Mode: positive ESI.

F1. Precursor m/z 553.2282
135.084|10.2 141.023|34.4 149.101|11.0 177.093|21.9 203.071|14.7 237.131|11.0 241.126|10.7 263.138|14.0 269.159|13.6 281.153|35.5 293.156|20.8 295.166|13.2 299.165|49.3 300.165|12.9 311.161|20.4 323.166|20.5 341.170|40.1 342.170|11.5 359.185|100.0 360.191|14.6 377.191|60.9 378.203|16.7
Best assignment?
Ion formula C27H37O12+; adduct and structure open. RT 3.2 min.
Annotated peaks: 203.071 C12H11O3+; 237.131 C10H21O6+; 241.126 C9H21O7+; 269.159 C11H25O7+; 281.153 C19H21O2+; 293.156 C13H25O7+; 295.166 C20H23O2+; 299.165 C19H23O3+; 311.161 C20H23O3+; 323.166 C21H23O3+; 359.185 C21H27O5+

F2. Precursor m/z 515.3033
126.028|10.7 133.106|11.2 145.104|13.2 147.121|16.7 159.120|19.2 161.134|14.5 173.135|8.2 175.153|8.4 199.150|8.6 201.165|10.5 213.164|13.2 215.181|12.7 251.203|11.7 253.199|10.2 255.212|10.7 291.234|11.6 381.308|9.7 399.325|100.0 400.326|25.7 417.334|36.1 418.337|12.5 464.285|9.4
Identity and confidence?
Ion formula C27H47O7S+; adduct and structure open. This ion alone may not settle the call. RT 4.1 min.
Annotated peaks: 145.104 C8H17S+; 147.121 C8H19S+; 159.120 C9H19S+; 161.134 C9H21S+; 173.135 C10H21S+; 175.153 C10H23S+; 213.164 C16H21+; 215.181 C13H27S+; 253.199 C16H29S+; 399.325 C24H47O2S+; 417.334 C27H45O3+ (loss of H2O4S)

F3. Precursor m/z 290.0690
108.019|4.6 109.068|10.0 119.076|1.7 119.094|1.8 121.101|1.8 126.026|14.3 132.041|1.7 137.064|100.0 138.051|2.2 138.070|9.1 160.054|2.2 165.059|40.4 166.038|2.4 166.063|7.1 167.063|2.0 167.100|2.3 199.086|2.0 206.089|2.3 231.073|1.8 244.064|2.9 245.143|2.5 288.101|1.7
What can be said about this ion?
Ion formula C11H16NO6S+; adduct and structure open. RT 3.1 min.
Annotated peaks: 137.064 C5H13O2S+; 165.059 C6H13O3S+

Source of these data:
Source given for the study: animalia
MS platform: maXis
Preparation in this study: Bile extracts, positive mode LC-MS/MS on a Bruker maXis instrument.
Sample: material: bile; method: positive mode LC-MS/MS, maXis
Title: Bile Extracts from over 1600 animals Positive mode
Tags: Bile Acids, Animals, Bile Salts
Repository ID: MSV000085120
